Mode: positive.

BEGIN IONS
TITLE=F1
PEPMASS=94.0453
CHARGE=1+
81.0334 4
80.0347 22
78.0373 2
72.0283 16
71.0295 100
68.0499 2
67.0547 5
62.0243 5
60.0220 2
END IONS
Not annotated. Elutes at 1.1 min.

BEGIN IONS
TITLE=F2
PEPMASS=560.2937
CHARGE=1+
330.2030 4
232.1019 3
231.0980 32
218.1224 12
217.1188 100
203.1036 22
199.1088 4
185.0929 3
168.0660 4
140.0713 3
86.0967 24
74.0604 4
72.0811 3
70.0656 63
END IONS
Likely formula C24H41N5O10 ([M+H]+, ion C24H42N5O10+). Likely class: Polypeptides. Confidence 0.98. Elutes at 1.8 min.
Annotated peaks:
- m/z 231.0980 C9H15N2O5+
- m/z 217.1188 C9H17N2O4+
- m/z 203.1036 C8H15N2O4+
- m/z 168.0660 C8H10NO3+
- m/z 86.0967 C5H12N+
- m/z 70.0656 C4H8N+
Ranked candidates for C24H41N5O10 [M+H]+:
- 20% CCC(C)C(NC(=O)C(CCC(=O)O)NC(=O)C(N)C(C)O)C(=O)N1CCCC1C(=O)NC(C(=O)O)C(C)O (in silico)
- 80% not listed

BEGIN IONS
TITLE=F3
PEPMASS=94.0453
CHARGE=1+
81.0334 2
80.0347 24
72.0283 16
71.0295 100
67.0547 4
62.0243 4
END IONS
Unassigned. Elutes at 1.2 min.

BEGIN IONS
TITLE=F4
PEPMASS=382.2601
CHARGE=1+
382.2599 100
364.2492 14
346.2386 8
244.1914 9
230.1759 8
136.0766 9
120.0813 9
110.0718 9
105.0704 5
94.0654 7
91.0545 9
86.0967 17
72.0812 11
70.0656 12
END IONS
Likely formula C21H35NO5 ([M+H]+, ion C21H36NO5+). Confidence 0.93. Elutes at 2.2 min.
Annotated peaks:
- m/z 382.2599 C21H36NO5+ precursor
- m/z 364.2492 C21H34NO4+ loss of H2O
- m/z 346.2386 C21H32NO3+ loss of 2 H2O
- m/z 244.1914 C13H26NO3+ loss of C8H10O2
- m/z 230.1759 C12H24NO3+ loss of C9H12O2
- m/z 136.0766 C8H10NO+
- m/z 120.0813 C8H10N+
- m/z 105.0704 C8H9+
- m/z 94.0654 C6H8N+
- m/z 91.0545 C7H7+
- m/z 86.0967 C5H12N+
- m/z 72.0812 C4H10N+
- m/z 70.0656 C4H8N+

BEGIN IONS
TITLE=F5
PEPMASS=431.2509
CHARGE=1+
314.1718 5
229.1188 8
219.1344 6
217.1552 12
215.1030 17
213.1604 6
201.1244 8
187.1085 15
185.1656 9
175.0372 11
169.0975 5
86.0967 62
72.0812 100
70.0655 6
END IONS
Likely formula C19H34N4O7 ([M+H]+, ion C19H35N4O7+). Confidence 0.95. Elutes at 1.9 min.
Annotated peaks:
- m/z 314.1718 C14H24N3O5+ loss of C5H11NO2
- m/z 229.1188 C10H17N2O4+
- m/z 219.1344 C9H19N2O4+
- m/z 217.1552 C10H21N2O3+
- m/z 215.1030 C9H15N2O4+
- m/z 213.1604 C11H21N2O2+
- m/z 201.1244 C9H17N2O3+
- m/z 187.1085 C8H15N2O3+
- m/z 185.1656 C10H21N2O+
- m/z 169.0975 C8H13N2O2+
- m/z 86.0967 C5H12N+
- m/z 72.0812 C4H10N+
- m/z 70.0655 C4H8N+

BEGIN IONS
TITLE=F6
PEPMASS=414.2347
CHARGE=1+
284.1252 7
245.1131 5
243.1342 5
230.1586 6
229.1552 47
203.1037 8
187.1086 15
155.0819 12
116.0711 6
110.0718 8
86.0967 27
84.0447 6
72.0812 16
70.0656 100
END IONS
Likely formula C18H31N5O6 ([M+H]+, ion C18H32N5O6+). Confidence 0.96. Elutes at 1.5 min.
Annotated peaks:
- m/z 284.1252 C12H18N3O5+ loss of C6H14N2O
- m/z 245.1131 C10H17N2O5+ loss of C8H15N3O
- m/z 243.1342 C11H19N2O4+ loss of C7H13N3O2
- m/z 229.1552 C11H21N2O3+ loss of C7H11N3O3
- m/z 203.1037 C8H15N2O4+
- m/z 187.1086 C8H15N2O3+
- m/z 155.0819 C7H11N2O2+
- m/z 116.0711 C5H10NO2+
- m/z 110.0718 C5H8N3+
- m/z 86.0967 C5H12N+
- m/z 84.0447 C4H6NO+
- m/z 72.0812 C4H10N+
- m/z 70.0656 C4H8N+

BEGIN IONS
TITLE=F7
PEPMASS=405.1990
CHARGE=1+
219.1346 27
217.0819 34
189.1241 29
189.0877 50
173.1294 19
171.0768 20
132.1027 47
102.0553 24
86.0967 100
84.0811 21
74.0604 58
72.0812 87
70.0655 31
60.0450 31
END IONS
Likely formula C16H28N4O8 ([M+H]+, ion C16H29N4O8+). Likely class: Polypeptides. Confidence 0.97. Elutes at 1.3 min.
Annotated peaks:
- m/z 219.1346 C9H19N2O4+ loss of C7H10N2O4
- m/z 217.0819 C8H13N2O5+ loss of C8H16N2O3
- m/z 189.1241 C8H17N2O3+
- m/z 189.0877 C7H13N2O4+
- m/z 173.1294 C8H17N2O2+
- m/z 171.0768 C7H11N2O3+
- m/z 132.1027 C6H14NO2+
- m/z 102.0553 C4H8NO2+
- m/z 86.0967 C5H12N+
- m/z 84.0811 C5H10N+
- m/z 74.0604 C3H8NO+
- m/z 72.0812 C4H10N+
- m/z 70.0655 C4H8N+
- m/z 60.0450 C2H6NO+

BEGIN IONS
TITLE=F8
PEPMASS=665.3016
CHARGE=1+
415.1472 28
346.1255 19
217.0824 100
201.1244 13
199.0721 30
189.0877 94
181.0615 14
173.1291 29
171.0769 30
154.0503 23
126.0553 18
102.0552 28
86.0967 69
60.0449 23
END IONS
Likely formula C26H44N6O14 ([M+H]+, ion C26H45N6O14+). Likely class: Polypeptides. Confidence 0.96. Elutes at 1.3 min.
Annotated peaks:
- m/z 346.1255 C13H20N3O8+
- m/z 217.0824 C8H13N2O5+
- m/z 201.1244 C9H17N2O3+
- m/z 199.0721 C8H11N2O4+
- m/z 189.0877 C7H13N2O4+
- m/z 181.0615 C8H9N2O3+
- m/z 173.1291 C8H17N2O2+
- m/z 171.0769 C7H11N2O3+
- m/z 154.0503 C7H8NO3+
- m/z 126.0553 C6H8NO2+
- m/z 102.0552 C4H8NO2+
- m/z 86.0967 C5H12N+
- m/z 60.0449 C2H6NO+

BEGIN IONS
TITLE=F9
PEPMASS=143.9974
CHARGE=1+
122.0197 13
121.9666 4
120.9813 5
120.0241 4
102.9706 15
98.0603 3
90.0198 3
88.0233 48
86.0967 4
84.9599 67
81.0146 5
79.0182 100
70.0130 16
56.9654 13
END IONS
No confident match or formula. Elutes at 0.8 min.

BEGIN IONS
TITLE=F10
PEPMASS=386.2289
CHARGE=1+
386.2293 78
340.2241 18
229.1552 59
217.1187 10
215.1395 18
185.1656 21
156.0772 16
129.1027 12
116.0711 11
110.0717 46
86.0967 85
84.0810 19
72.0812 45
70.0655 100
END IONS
Likely formula C18H31N3O6 ([M+H]+, ion C18H32N3O6+). Confidence 0.84. Elutes at 1.7 min.
Annotated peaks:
- m/z 386.2293 C18H32N3O6+ precursor
- m/z 340.2241 C17H30N3O4+ loss of CH2O2
- m/z 229.1552 C11H21N2O3+ loss of C7H11NO3
- m/z 217.1187 C9H17N2O4+ loss of C9H15NO2
- m/z 215.1395 C10H19N2O3+ loss of C8H13NO3
- m/z 185.1656 C10H21N2O+
- m/z 156.0772 C6H10N3O2+
- m/z 129.1027 C6H13N2O+
- m/z 116.0711 C5H10NO2+
- m/z 110.0717 C5H8N3+
- m/z 86.0967 C5H12N+
- m/z 84.0810 C5H10N+
- m/z 72.0812 C4H10N+
- m/z 70.0655 C4H8N+

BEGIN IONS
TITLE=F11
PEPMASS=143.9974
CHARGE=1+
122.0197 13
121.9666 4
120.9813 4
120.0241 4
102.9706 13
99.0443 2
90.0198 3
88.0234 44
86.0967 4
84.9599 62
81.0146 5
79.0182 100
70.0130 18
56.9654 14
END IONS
No annotation. Elutes at 1.1 min.

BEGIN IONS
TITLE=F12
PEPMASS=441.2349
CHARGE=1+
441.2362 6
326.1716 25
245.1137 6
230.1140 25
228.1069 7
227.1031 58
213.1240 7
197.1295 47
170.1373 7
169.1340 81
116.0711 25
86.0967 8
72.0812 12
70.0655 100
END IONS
Likely formula C20H32N4O7 ([M+H]+, ion C20H33N4O7+). Likely class: Polypeptides. Confidence 0.97. Elutes at 1.1 min.
Annotated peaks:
- m/z 441.2362 C20H33N4O7+ precursor
- m/z 326.1716 C15H24N3O5+ loss of C5H9NO2
- m/z 245.1137 C10H17N2O5+ loss of C10H16N2O2
- m/z 230.1140 C9H16N3O4+
- m/z 227.1031 C10H15N2O4+
- m/z 213.1240 C10H17N2O3+
- m/z 197.1295 C10H17N2O2+
- m/z 169.1340 C9H17N2O+
- m/z 116.0711 C5H10NO2+
- m/z 86.0967 C5H12N+
- m/z 72.0812 C4H10N+
- m/z 70.0655 C4H8N+
Ranked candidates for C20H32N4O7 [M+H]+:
- 22% CC(C)C(NC(=O)C1CCCN1)C(=O)NC(CCC(=O)O)C(=O)N1CCCC1C(=O)O (in silico)
- 78% not listed

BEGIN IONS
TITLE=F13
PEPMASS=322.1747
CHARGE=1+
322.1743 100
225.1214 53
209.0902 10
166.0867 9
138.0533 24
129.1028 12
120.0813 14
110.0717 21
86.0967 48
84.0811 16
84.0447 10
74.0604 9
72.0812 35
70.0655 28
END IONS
Likely formula C14H25N3O4 ([M+Na]+, ion C14H25N3NaO4+). Confidence 0.91. Elutes at 1.6 min.
Annotated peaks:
- m/z 322.1743 C14H25N3NaO4+ precursor
- m/z 225.1214 C9H18N2NaO3+ loss of C5H7NO
- m/z 209.0902 C8H14N2NaO3+ loss of C6H11NO
- m/z 166.0867 C9H12NO2+ loss of C5H13N2NaO2
- m/z 138.0533 C5H9NNaO2+ loss of C9H16N2O2
- m/z 129.1028 C6H13N2O+ loss of C8H12NNaO3
- m/z 120.0813 C8H10N+
- m/z 110.0717 C5H8N3+
- m/z 86.0967 C5H12N+
- m/z 84.0811 C5H10N+
- m/z 84.0447 C4H6NO+
- m/z 74.0604 C3H8NO+
- m/z 72.0812 C4H10N+
- m/z 70.0655 C4H8N+
Ranked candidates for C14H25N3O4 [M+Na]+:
- 16% Leu-Ala-Pro, CC(C)CC(N)C(=O)NC(C)C(=O)N1CCCC1C(=O)O
- 15% Ile-Ala-Pro, CCC(C)C(N)C(=O)NC(C)C(=O)N1CCCC1C(=O)O
- 69% not listed

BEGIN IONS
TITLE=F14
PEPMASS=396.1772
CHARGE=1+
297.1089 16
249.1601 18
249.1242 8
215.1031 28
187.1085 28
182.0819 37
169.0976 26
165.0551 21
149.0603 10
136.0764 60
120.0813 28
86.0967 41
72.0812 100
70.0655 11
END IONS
Likely formula C18H25N3O7 ([M+H]+, ion C18H26N3O7+). Likely class: Polypeptides. Confidence 0.99. Elutes at 1.4 min.
Annotated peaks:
- m/z 297.1089 C13H17N2O6+ loss of C5H9NO
- m/z 249.1601 C14H21N2O2+ loss of C4H5NO5
- m/z 249.1242 C13H17N2O3+ loss of C5H9NO4
- m/z 215.1031 C9H15N2O4+ loss of C9H11NO3
- m/z 187.1085 C8H15N2O3+
- m/z 182.0819 C9H12NO3+
- m/z 169.0976 C8H13N2O2+
- m/z 165.0551 C9H9O3+
- m/z 149.0603 C9H9O2+
- m/z 136.0764 C8H10NO+
- m/z 120.0813 C8H10N+
- m/z 86.0967 C5H12N+
- m/z 72.0812 C4H10N+
- m/z 70.0655 C4H8N+
Ranked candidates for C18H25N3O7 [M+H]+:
- 49% Val-Asp-Tyr, CC(C)C(N)C(=O)NC(CC(=O)O)C(=O)NC(Cc1ccc(O)cc1)C(=O)O
- 51% not listed

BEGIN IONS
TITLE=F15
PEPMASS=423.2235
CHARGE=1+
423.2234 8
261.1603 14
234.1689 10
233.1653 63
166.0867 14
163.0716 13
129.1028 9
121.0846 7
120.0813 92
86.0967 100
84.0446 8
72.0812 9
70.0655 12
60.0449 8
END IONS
Likely formula C20H30N4O6 ([M+H]+, ion C20H31N4O6+). Likely class: Polypeptides. Confidence 0.93. Elutes at 1.7 min.
Annotated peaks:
- m/z 423.2234 C20H31N4O6+ precursor
- m/z 261.1603 C15H21N2O2+ loss of C5H10N2O4
- m/z 233.1653 C14H21N2O+ loss of C6H10N2O5
- m/z 166.0867 C9H12NO2+
- m/z 163.0716 C5H11N2O4+
- m/z 129.1028 C6H13N2O+
- m/z 120.0813 C8H10N+
- m/z 86.0967 C5H12N+
- m/z 84.0446 C4H6NO+
- m/z 72.0812 C4H10N+
- m/z 70.0655 C4H8N+
- m/z 60.0449 C2H6NO+

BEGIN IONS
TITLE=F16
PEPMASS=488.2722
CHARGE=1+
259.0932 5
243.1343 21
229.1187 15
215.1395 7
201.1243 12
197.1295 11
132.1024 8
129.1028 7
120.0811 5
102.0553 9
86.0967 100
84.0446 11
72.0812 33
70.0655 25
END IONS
Composition C21H38N5O8+; not identified further. Confidence 0.97. Elutes at 1.9 min.
Annotated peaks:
- m/z 259.0932 C10H15N2O6+
- m/z 243.1343 C11H19N2O4+
- m/z 229.1187 C10H17N2O4+
- m/z 215.1395 C10H19N2O3+
- m/z 201.1243 C9H17N2O3+
- m/z 197.1295 C10H17N2O2+
- m/z 132.1024 C6H14NO2+
- m/z 129.1028 C6H13N2O+
- m/z 120.0811 C8H10N+
- m/z 102.0553 C4H8NO2+
- m/z 86.0967 C5H12N+
- m/z 84.0446 C4H6NO+
- m/z 72.0812 C4H10N+
- m/z 70.0655 C4H8N+

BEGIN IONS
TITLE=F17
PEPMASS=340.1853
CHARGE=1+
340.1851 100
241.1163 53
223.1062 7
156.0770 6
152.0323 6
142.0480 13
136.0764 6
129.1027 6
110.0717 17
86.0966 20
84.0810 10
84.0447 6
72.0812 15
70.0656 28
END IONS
Likely formula C14H27N3O5 ([M+Na]+, ion C14H27N3NaO5+). Confidence 0.92. Elutes at 1.4 min.
Annotated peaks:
- m/z 340.1851 C14H27N3NaO5+ precursor
- m/z 241.1163 C9H18N2NaO4+ loss of C5H9NO
- m/z 223.1062 C9H16N2NaO3+ loss of C5H11NO2
- m/z 156.0770 C6H10N3O2+ loss of C8H17NaO3
- m/z 152.0323 C5H7NNaO3+ loss of C9H20N2O2
- m/z 142.0480 C4H9NNaO3+ loss of C10H18N2O2
- m/z 136.0764 C8H10NO+
- m/z 129.1027 C6H13N2O+
- m/z 110.0717 C5H8N3+
- m/z 86.0966 C5H12N+
- m/z 84.0810 C5H10N+
- m/z 84.0447 C4H6NO+
- m/z 72.0812 C4H10N+
- m/z 70.0656 C4H8N+

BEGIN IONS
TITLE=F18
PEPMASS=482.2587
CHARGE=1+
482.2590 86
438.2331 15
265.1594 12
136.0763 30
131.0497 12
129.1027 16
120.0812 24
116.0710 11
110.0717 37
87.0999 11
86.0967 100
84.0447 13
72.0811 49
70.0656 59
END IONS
Likely formula C20H37N5O7 ([M+Na]+, ion C20H37N5NaO7+). This ion alone may not settle the call. Confidence 0.92. Elutes at 1.9 min.
Annotated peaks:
- m/z 482.2590 C20H37N5NaO7+ precursor
- m/z 438.2331 C18H33N5NaO6+ loss of C2H4O
- m/z 136.0763 C8H10NO+
- m/z 131.0497 C9H7O+
- m/z 129.1027 C6H13N2O+
- m/z 120.0812 C8H10N+
- m/z 116.0710 C5H10NO2+
- m/z 110.0717 C5H8N3+
- m/z 86.0967 C5H12N+
- m/z 84.0447 C4H6NO+
- m/z 72.0811 C4H10N+
- m/z 70.0656 C4H8N+

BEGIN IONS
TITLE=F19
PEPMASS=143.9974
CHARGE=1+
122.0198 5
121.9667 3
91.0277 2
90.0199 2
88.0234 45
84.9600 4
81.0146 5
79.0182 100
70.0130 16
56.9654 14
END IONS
Unknown. Elutes at 2.2 min.

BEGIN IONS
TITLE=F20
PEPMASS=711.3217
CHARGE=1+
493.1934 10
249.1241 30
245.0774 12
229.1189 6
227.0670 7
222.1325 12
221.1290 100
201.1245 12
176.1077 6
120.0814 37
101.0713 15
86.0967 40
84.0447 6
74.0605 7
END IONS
Likely formula C31H46N6O13 ([M+H]+, ion C31H47N6O13+). Likely class: Carboxylic acids and derivatives. Confidence 0.97. Elutes at 2.1 min.
Annotated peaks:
- m/z 249.1241 C13H17N2O3+
- m/z 245.0774 C9H13N2O6+
- m/z 229.1189 C10H17N2O4+
- m/z 227.0670 C9H11N2O5+
- m/z 221.1290 C12H17N2O2+
- m/z 201.1245 C9H17N2O3+
- m/z 176.1077 C11H14NO+
- m/z 120.0814 C8H10N+
- m/z 101.0713 C4H9N2O+
- m/z 86.0967 C5H12N+
- m/z 84.0447 C4H6NO+
- m/z 74.0605 C3H8NO+

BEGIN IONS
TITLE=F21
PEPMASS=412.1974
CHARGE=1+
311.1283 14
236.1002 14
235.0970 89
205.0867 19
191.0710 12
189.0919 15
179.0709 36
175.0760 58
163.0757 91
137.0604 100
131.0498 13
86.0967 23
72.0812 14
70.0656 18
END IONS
Composition C20H30NO8+; not identified further. Confidence 0.98. Elutes at 2.0 min.
Annotated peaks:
- m/z 311.1283 C19H19O4+ loss of CH11NO4
- m/z 235.0970 C13H15O4+ loss of C7H15NO4
- m/z 205.0867 C12H13O3+
- m/z 191.0710 C11H11O3+
- m/z 189.0919 C12H13O2+
- m/z 179.0709 C10H11O3+
- m/z 175.0760 C11H11O2+
- m/z 163.0757 C10H11O2+
- m/z 137.0604 C8H9O2+
- m/z 131.0498 C9H7O+

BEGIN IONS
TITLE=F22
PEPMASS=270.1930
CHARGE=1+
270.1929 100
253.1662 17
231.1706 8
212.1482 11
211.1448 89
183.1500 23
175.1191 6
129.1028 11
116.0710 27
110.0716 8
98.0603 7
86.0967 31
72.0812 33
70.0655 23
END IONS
Likely formula C12H23N5O2 ([M+H]+, ion C12H24N5O2+). Likely class: Carboxylic acids and derivatives. Confidence 0.91. Elutes at 1.0 min.
Annotated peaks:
- m/z 270.1929 C12H24N5O2+ precursor
- m/z 253.1662 C12H21N4O2+ loss of NH3
- m/z 211.1448 C11H19N2O2+ loss of CH5N3
- m/z 183.1500 C10H19N2O+ loss of C2H5N3O
- m/z 175.1191 C6H15N4O2+ loss of C6H9N
- m/z 129.1028 C6H13N2O+ loss of C6H11N3O
- m/z 116.0710 C5H10NO2+ loss of C7H14N4
- m/z 110.0716 C5H8N3+ loss of C7H16N2O2
- m/z 98.0603 C5H8NO+ loss of C7H16N4O
- m/z 86.0967 C5H12N+ loss of C7H12N4O2
- m/z 72.0812 C4H10N+ loss of C8H14N4O2
- m/z 70.0655 C4H8N+
Ranked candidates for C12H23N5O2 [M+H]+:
- 36% cyclo(L-Leu-Arg), CC(C)CC1NC(=O)C(CCCNC(=N)N)NC1=O
- 8% CCC(C)C1NC(=O)C(CCCNC(=N)N)NC1=O (in silico)
- 56% not listed

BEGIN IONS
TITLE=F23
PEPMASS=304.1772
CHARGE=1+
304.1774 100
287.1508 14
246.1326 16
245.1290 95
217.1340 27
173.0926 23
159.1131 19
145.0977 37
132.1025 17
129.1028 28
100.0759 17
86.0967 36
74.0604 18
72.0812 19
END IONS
Tentative composition C15H22N5O2+. Confidence 0.74. Elutes at 1.0 min.
Annotated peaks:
- m/z 304.1774 C15H22N5O2+ precursor
- m/z 287.1508 C15H19N4O2+ loss of NH3
- m/z 245.1290 C14H17N2O2+ loss of CH5N3
- m/z 217.1340 C13H17N2O+ loss of C2H5N3O
- m/z 159.1131 C7H15N2O2+ loss of C8H7N3
- m/z 145.0977 C6H13N2O2+ loss of C9H9N3
- m/z 132.1025 C6H14NO2+ loss of C9H8N4
- m/z 129.1028 C6H13N2O+ loss of C9H9N3O
- m/z 100.0759 C5H10NO+
- m/z 86.0967 C5H12N+
- m/z 74.0604 C3H8NO+
- m/z 72.0812 C4H10N+

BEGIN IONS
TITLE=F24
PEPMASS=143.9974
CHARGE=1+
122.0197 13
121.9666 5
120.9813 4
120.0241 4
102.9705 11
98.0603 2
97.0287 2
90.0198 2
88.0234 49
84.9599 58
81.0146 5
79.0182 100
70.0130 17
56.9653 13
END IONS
Not annotated. Elutes at 1.2 min.

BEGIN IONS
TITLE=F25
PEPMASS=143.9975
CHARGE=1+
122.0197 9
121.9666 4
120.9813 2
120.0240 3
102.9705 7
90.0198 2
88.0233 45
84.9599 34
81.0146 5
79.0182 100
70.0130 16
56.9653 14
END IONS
Unassigned. Elutes at 1.4 min.

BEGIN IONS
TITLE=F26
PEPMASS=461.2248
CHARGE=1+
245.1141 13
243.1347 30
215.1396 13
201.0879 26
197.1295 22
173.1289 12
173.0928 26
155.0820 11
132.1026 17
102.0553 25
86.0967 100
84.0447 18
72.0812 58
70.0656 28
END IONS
Likely formula C19H32N4O9 ([M+H]+, ion C19H33N4O9+). Likely class: Polypeptides. Confidence 0.94. Elutes at 1.5 min.
Annotated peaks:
- m/z 245.1141 C10H17N2O5+
- m/z 243.1347 C11H19N2O4+
- m/z 215.1396 C10H19N2O3+
- m/z 201.0879 C8H13N2O4+
- m/z 197.1295 C10H17N2O2+
- m/z 173.1289 C8H17N2O2+
- m/z 173.0928 C7H13N2O3+
- m/z 155.0820 C7H11N2O2+
- m/z 132.1026 C6H14NO2+
- m/z 102.0553 C4H8NO2+
- m/z 86.0967 C5H12N+
- m/z 84.0447 C4H6NO+
- m/z 72.0812 C4H10N+
- m/z 70.0656 C4H8N+

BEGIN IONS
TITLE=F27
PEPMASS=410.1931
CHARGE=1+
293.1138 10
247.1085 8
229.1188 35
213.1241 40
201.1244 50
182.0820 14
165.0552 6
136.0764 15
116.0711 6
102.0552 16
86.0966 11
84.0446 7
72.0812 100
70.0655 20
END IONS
Likely formula C19H27N3O7 ([M+H]+, ion C19H28N3O7+). Likely class: Polypeptides. Confidence 0.99. Elutes at 1.5 min.
Annotated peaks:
- m/z 293.1138 C14H17N2O5+ loss of C5H11NO2
- m/z 247.1085 C13H15N2O3+ loss of C6H13NO4
- m/z 229.1188 C10H17N2O4+ loss of C9H11NO3
- m/z 213.1241 C10H17N2O3+ loss of C9H11NO4
- m/z 201.1244 C9H17N2O3+
- m/z 182.0820 C9H12NO3+
- m/z 165.0552 C9H9O3+
- m/z 136.0764 C8H10NO+
- m/z 116.0711 C5H10NO2+
- m/z 102.0552 C4H8NO2+
- m/z 86.0966 C5H12N+
- m/z 84.0446 C4H6NO+
- m/z 72.0812 C4H10N+
- m/z 70.0655 C4H8N+
Ranked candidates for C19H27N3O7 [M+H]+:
- 48% Val-Glu-Tyr, CC(C)C(N)C(=O)NC(CCC(=O)O)C(=O)NC(Cc1ccc(O)cc1)C(=O)O
- 8% Glu-Val-Tyr, CC(C)C(NC(=O)C(N)CCC(=O)O)C(=O)NC(Cc1ccc(O)cc1)C(=O)O
- 44% not listed

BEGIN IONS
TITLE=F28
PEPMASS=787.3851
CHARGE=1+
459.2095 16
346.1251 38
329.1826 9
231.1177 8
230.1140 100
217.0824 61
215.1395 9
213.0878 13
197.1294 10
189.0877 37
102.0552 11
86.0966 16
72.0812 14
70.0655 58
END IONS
Likely formula C33H54N8O14 ([M+H]+, ion C33H55N8O14+). Likely class: Carboxylic acids and derivatives. Confidence 0.93. Elutes at 1.9 min.
Annotated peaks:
- m/z 230.1140 C9H16N3O4+
- m/z 217.0824 C8H13N2O5+
- m/z 215.1395 C10H19N2O3+
- m/z 213.0878 C9H13N2O4+
- m/z 197.1294 C10H17N2O2+
- m/z 189.0877 C7H13N2O4+
- m/z 102.0552 C4H8NO2+
- m/z 86.0966 C5H12N+
- m/z 72.0812 C4H10N+
- m/z 70.0655 C4H8N+
Ranked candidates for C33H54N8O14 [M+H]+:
- 11% CCC(C)C(NC(=O)C(CCC(=O)O)NC(=O)C(CCC(=O)O)NC(=O)C(N)CO)C(=O)NC(C(=O)N1CCCC1C(=O)NC(CC(N)=O)C(=O)O)C(C)C (in silico)
- 89% not listed

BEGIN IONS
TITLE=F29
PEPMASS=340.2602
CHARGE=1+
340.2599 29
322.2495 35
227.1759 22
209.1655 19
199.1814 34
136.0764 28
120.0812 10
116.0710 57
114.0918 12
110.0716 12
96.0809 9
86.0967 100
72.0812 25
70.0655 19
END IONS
Tentative composition C18H34N3O3+. Confidence 0.87. Elutes at 2.0 min.
Annotated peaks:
- m/z 340.2599 C18H34N3O3+ precursor
- m/z 322.2495 C18H32N3O2+ loss of H2O
- m/z 227.1759 C12H23N2O2+ loss of C6H11NO
- m/z 209.1655 C12H21N2O+ loss of C6H13NO2
- m/z 199.1814 C11H23N2O+ loss of C7H11NO2
- m/z 136.0764 C8H10NO+
- m/z 120.0812 C8H10N+
- m/z 116.0710 C5H10NO2+
- m/z 114.0918 C6H12NO+
- m/z 110.0716 C5H8N3+
- m/z 96.0809 C6H10N+
- m/z 86.0967 C5H12N+
- m/z 72.0812 C4H10N+
- m/z 70.0655 C4H8N+
Ranked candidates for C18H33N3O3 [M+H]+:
- 38% O=C1CCCCCNC(=O)CCCCCNC(=O)CCCCCN1
- 62% not listed

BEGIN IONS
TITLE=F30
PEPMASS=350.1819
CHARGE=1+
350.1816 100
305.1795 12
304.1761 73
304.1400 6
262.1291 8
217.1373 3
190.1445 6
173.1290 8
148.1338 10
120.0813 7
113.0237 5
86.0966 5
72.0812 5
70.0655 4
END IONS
Tentative composition C15H28NO8+. Confidence 0.51. Elutes at 1.0 min.
Annotated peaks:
- m/z 350.1816 C15H28NO8+ precursor
- m/z 304.1761 C14H26NO6+ loss of CH2O2
- m/z 304.1400 C13H22NO7+ loss of C2H6O
- m/z 262.1291 C11H20NO6+ loss of C4H8O2
- m/z 190.1445 C9H20NO3+ loss of C6H8O5
- m/z 148.1338 C7H18NO2+
- m/z 120.0813 C8H10N+
- m/z 113.0237 C5H5O3+
- m/z 86.0966 C5H12N+
- m/z 72.0812 C4H10N+
- m/z 70.0655 C4H8N+

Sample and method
Sample origin: Mus musculus
MS platform: Q-Exactive
Material: feces
Project: assorted dataset
